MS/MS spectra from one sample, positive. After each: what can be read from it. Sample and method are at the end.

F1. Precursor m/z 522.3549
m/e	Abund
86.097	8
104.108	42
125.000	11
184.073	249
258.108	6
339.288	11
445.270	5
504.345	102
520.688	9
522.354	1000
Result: Level 3: LPC 18:1 | C26H52NO7P | [M+H]+. RT 1.8 min.
Peak assignments: 522.354 C26H53NO7P+ (precursor) | 504.345 C26H51NO6P+ | 339.288 C21H39O3+ | 184.073 C5H15NO4P+ | 125.000 C2H6O4P+ | 104.108 C5H14NO+

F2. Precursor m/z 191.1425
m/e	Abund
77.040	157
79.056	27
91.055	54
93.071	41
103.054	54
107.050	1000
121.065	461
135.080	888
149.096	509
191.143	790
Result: Ion formula C13H19O+; adduct and structure open. RT 0.7 min.
Peak assignments: 191.143 C13H19O+ (precursor) | 149.096 C10H13O+ | 135.080 C9H11O+ | 121.065 C8H9O+ | 107.050 C7H7O+ | 103.054 C8H7+ | 91.055 C7H7+

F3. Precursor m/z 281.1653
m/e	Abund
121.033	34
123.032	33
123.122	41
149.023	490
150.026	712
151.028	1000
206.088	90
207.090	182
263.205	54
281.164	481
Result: No confident match or formula. RT 1.0 min.

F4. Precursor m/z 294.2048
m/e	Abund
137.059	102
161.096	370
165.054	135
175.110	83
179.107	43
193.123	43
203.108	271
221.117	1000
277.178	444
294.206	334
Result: Ion formula C17H28NO3+; adduct and structure open. RT 0.9 min.
Peak assignments: 294.206 C17H28NO3+ (precursor) | 277.178 C17H25O3+ | 221.117 C13H17O3+ | 193.123 C12H17O2+ | 179.107 C11H15O2+ | 165.054 C9H9O3+ | 161.096 C11H13O+ | 137.059 C8H9O2+

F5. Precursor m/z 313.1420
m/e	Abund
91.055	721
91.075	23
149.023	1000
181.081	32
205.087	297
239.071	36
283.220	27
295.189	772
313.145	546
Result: Benzyl butyl phthalate, CCCCOC(=O)c1ccccc1C(=O)OCc1ccccc1 or a close isomer (C19H20O4, [M+H]+). RT 2.3 min.
Candidates for C19H20O4 [M+H]+, with the chance of each: Benzyl butyl phthalate, CCCCOC(=O)c1ccccc1C(=O)OCc1ccccc1: 0.93 | other: 0.07
Peak assignments: 313.145 C19H21O4+ (precursor) | 205.087 C12H13O3+ | 149.023 C8H5O3+ | 91.055 C7H7+

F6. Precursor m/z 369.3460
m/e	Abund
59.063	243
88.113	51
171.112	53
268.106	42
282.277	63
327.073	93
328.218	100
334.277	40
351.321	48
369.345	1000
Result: No confident match or formula. RT 1.8 min.

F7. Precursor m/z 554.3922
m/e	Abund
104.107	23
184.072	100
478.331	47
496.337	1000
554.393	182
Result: Unknown. RT 1.6 min.

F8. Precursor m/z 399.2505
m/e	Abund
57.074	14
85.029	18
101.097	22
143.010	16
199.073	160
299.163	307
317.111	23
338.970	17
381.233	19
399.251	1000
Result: Neutral formula C18H39O7P ([M+H]+); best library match Tri(butoxyethyl)phosphate, SMILES CCCCOCCOP(=O)(OCCOCCCC)OCCOCCCC. The isomer CCCCOC(C)OP(=O)(OC(C)OCCCC)OC(C)OCCCC fits about as well. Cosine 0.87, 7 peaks. RT 1.2 min.
Peak assignments: 399.251 C18H40O7P+ (precursor) | 299.163 C12H28O6P+ | 199.073 C6H16O5P+ | 143.010 C2H8O5P+

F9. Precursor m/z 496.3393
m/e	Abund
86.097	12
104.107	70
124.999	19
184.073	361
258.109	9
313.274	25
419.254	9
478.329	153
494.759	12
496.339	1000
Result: lysophosphatidylcholine; LPC 16:0; C24H50NO7P; [M+H]+. Co-elutes with F7, which gives this ion as a fragment: possibly formed in the source. RT 1.6 min.
Peak assignments: 496.339 C24H51NO7P+ (precursor) | 478.329 C24H49NO6P+ | 313.274 C19H37O3+ | 184.073 C5H15NO4P+ | 124.999 C2H6O4P+ | 104.107 C5H14NO+

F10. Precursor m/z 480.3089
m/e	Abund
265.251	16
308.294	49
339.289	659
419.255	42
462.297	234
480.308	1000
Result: [M+H]+ of LPE 18:1, C23H46NO7P (rule-based lipid annotation). Double-bond position and branching are not determined. RT 1.9 min.
Peak assignments: 480.308 C23H47NO7P+ (precursor) | 462.297 C23H45NO6P+ | 419.255 C21H40O6P+ | 339.289 C21H39O3+ | 308.294 C20H38NO+

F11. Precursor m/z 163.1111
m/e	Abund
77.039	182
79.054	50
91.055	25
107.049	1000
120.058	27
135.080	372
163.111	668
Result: Ion formula C11H15O+; adduct and structure open. RT 1.3 min.
Peak assignments: 163.111 C11H15O+ (precursor) | 135.080 C9H11O+ | 107.049 C7H7O+ | 79.054 C6H7+ | 77.039 C6H5+

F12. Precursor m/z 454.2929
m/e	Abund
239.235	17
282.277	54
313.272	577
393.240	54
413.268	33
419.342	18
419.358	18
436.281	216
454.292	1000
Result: lysophosphatidylethanolamine; LPE 16:0; C21H44NO7P; [M+H]+. RT 1.8 min.
Peak assignments: 454.292 C21H45NO7P+ (precursor) | 436.281 C21H43NO6P+ | 413.268 C19H42O7P+ | 393.240 C19H38O6P+ | 313.272 C19H37O3+

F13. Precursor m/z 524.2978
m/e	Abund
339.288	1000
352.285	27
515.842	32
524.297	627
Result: Ion formula C24H47NO9P+; adduct and structure open. RT 1.2 min.
Peak assignments: 524.297 C24H47NO9P+ (precursor) | 339.288 C21H39O3+

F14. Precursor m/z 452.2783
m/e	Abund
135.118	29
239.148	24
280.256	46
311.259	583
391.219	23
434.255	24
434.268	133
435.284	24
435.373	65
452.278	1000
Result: Fragments are those of a lysophosphatidylethanolamine. Mass fits LPE 16:1, C21H42NO7P, as [M+H]+. RT 1.3 min.
Peak assignments: 452.278 C21H43NO7P+ (precursor) | 434.268 C21H41NO6P+ | 311.259 C19H35O3+ | 135.118 C10H15+

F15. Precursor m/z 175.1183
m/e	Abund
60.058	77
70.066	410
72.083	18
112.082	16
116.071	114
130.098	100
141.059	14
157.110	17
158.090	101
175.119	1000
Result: Neutral formula C6H14N4O2 ([M+H]+); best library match Arginine, SMILES N=C(N)NCCCC(N)C(=O)O. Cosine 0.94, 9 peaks. RT 2.7 min.
Peak assignments: 175.119 C6H15N4O2+ (precursor) | 130.098 C5H12N3O+ | 116.071 C5H10NO2+ (piece *CCCC(N)C(=O)O)

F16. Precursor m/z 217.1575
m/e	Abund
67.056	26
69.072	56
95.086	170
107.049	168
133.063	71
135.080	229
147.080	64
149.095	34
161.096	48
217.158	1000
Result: Ion formula C15H21O+; adduct and structure open. RT 0.9 min.
Peak assignments: 217.158 C15H21O+ (precursor) | 161.096 C11H13O+ | 147.080 C10H11O+ | 135.080 C9H11O+ | 107.049 C7H7O+ | 95.086 C7H11+

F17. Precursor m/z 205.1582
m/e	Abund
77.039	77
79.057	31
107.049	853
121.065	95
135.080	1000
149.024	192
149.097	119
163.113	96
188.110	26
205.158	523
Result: Ion formula C14H21O+; adduct and structure open. RT 0.9 min.
Peak assignments: 205.158 C14H21O+ (precursor) | 149.097 C10H13O+ | 135.080 C9H11O+ | 121.065 C8H9O+ | 107.049 C7H7O+ | 77.039 C6H5+

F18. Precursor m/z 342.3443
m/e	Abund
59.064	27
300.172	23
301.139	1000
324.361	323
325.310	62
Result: Unassigned. RT 3.1 min.

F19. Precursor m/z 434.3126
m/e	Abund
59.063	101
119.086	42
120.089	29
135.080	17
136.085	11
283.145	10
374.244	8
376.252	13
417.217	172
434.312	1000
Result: No annotation. RT 0.7 min.

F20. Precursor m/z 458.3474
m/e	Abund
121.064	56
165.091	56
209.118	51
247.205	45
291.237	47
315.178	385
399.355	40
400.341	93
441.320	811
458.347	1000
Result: Likely formula C25H44O6 ([M+NH4]+, ion C25H48NO6+). RT 1.5 min.
Candidates for C25H44O6 [M+NH4]+, with the chance of each: CCCCCCC(C)(C)c1ccc(OCCOCCOCCOCCOCCO)cc1: 0.50 | CCCCCCCCCc1ccc(OCCOCCOCCOCCOCCO)cc1: 0.06 | CCC(C)CCC(CC)c1ccc(OCCOCCOCCOCCOCCO)cc1: 0.04 | CCCCCC(C)(CC)c1ccc(OCCOCCOCCOCCOCCO)cc1: 0.04 | other: 0.36
Peak assignments: 458.347 C25H48NO6+ (precursor) | 441.320 C25H45O6+ | 400.341 C23H46NO4+ | 315.178 C16H27O6+ | 247.205 C17H27O+ | 209.118 C12H17O3+ | 165.091 C10H13O2+ | 121.064 C8H9O+

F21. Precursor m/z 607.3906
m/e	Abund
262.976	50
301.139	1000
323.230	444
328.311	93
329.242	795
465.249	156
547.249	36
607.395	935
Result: Unknown. RT 3.3 min.

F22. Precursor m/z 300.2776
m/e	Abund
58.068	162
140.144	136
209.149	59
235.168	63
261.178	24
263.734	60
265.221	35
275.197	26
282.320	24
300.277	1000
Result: No annotation. RT 1.0 min.

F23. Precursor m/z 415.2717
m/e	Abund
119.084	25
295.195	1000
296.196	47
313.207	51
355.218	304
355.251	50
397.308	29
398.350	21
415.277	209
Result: No confident match or formula. RT 2.3 min.

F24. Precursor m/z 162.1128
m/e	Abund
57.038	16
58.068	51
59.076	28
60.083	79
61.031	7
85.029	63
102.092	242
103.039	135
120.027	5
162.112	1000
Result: Ion formula C7H16NO3+; adduct and structure open. RT 0.4 min.
Peak assignments: 162.112 C7H16NO3+ (precursor) | 103.039 C4H7O3+ | 102.092 C5H12NO+ | 85.029 C4H5O2+

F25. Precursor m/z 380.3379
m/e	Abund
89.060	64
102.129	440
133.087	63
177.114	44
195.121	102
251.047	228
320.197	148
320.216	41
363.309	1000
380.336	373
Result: Ion formula C20H46NO5+; adduct and structure open. Class: Organooxygen compounds. RT 1.9 min.
Peak assignments: 380.336 C20H46NO5+ (precursor) | 363.309 C20H43O5+

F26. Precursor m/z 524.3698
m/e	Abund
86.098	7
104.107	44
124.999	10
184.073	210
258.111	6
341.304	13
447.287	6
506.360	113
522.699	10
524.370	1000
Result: lysophosphatidylcholine; LPC 18:0; C26H54NO7P; [M+H]+. RT 2.4 min.
Peak assignments: 524.370 C26H55NO7P+ (precursor) | 506.360 C26H53NO6P+ | 341.304 C21H41O3+ | 184.073 C5H15NO4P+ | 124.999 C2H6O4P+ | 104.107 C5H14NO+

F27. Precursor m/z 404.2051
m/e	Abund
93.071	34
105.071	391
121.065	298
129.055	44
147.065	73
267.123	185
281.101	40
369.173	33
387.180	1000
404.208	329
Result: Likely formula C22H26O6 ([M+NH4]+, ion C22H30NO6+). RT 0.5 min.
Candidates for C22H26O6 [M+NH4]+, with the chance of each: Cc1ccc(C2OC3COC(c4ccc(C)cc4)OC3C(C(O)CO)O2)cc1: 0.47 | Cc1cccc(C2OC3COC(c4cccc(C)c4)OC3C(C(O)CO)O2)c1: 0.06 | Cc1ccccc1C1OC2COC(c3ccccc3C)OC2C(C(O)CO)O1: 0.05 | Cc1ccc(C2OCC(C3OC(c4ccc(C)cc4)OC3C(O)CO)O2)cc1: 0.04 | other: 0.38
Peak assignments: 404.208 C22H30NO6+ (precursor) | 387.180 C22H27O6+ | 281.101 C14H17O6+ | 267.123 C14H19O5+ | 147.065 C6H11O4+ | 129.055 C6H9O3+ | 121.065 C8H9O+

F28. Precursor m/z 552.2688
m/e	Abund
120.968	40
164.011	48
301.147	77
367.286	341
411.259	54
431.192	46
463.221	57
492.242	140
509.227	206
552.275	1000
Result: No annotation. RT 1.5 min.

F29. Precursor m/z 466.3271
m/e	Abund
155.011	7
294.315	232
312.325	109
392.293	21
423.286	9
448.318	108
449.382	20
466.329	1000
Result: Likely formula C23H48NO6P ([M+H]+, ion C23H49NO6P+). RT 3.0 min.
Peak assignments: 466.329 C23H49NO6P+ (precursor) | 448.318 C23H47NO5P+ | 392.293 C20H43NO4P+ | 312.325 C20H42NO+ | 294.315 C20H40N+

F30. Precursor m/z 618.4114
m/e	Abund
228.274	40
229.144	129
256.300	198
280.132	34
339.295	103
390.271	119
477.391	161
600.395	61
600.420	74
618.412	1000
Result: phosphatidylethanolamine; PE 27:2; C32H60NO8P; [M+H]+. Sum composition; the individual chains are not resolved. RT 2.9 min.
Peak assignments: 618.412 C32H61NO8P+ (precursor) | 256.300 C17H38N+ | 229.144 C12H21O4+

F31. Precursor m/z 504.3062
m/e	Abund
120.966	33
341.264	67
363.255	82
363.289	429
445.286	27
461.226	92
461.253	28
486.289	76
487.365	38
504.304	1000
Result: Lipid: LPE 20:3 (C25H46NO7P, [M+H]+). RT 1.6 min.
Peak assignments: 504.304 C25H47NO7P+ (precursor) | 363.289 C23H39O3+

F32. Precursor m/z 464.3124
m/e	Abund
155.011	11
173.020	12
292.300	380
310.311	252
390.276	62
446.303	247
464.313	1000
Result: [M+H]+ of LPE O-18:2, C23H46NO6P. RT 2.2 min.
Peak assignments: 464.313 C23H47NO6P+ (precursor) | 446.303 C23H45NO5P+ | 390.276 C20H41NO4P+ | 310.311 C20H40NO+ | 292.300 C20H38N+

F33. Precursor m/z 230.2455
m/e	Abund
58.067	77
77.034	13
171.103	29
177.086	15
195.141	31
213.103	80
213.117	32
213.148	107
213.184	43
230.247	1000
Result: No confident match or formula. RT 1.3 min.

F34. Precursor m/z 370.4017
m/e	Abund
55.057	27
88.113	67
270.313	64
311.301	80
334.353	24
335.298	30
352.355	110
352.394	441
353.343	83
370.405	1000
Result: Likely formula C24H51NO ([M+H]+, ion C24H52NO+). RT 3.0 min.
Peak assignments: 370.405 C24H52NO+ (precursor) | 352.394 C24H50N+

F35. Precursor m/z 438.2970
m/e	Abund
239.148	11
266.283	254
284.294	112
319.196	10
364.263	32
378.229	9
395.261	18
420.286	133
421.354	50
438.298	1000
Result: [M+H]+ of C21H44NO6P. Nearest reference: LPE O-16:1; the fit is partial. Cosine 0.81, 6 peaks. RT 1.9 min.
Peak assignments: 438.298 C21H45NO6P+ (precursor) | 420.286 C21H43NO5P+ | 284.294 C18H38NO+ | 266.283 C18H36N+

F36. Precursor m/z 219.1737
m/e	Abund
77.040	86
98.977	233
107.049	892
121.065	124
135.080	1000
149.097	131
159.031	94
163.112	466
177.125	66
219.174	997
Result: Ion formula C15H23O+; adduct and structure open. RT 1.0 min.
Peak assignments: 219.174 C15H23O+ (precursor) | 163.112 C11H15O+ | 149.097 C10H13O+ | 135.080 C9H11O+ | 121.065 C8H9O+ | 107.049 C7H7O+

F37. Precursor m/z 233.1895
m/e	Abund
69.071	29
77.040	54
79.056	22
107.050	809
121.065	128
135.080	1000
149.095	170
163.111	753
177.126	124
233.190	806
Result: Ion formula C16H25O+; adduct and structure open. RT 1.2 min.
Peak assignments: 233.190 C16H25O+ (precursor) | 177.126 C12H17O+ | 163.111 C11H15O+ | 149.095 C10H13O+ | 135.080 C9H11O+ | 121.065 C8H9O+ | 107.050 C7H7O+

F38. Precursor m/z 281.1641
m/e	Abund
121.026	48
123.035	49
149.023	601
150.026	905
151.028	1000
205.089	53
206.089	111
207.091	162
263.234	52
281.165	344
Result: Not annotated. RT 1.4 min.

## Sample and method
Source: Mus musculus
Treatment: control diet
Strain: C57BL/6
Time: 16 weeks of age
Material: dorsal root ganglia
Data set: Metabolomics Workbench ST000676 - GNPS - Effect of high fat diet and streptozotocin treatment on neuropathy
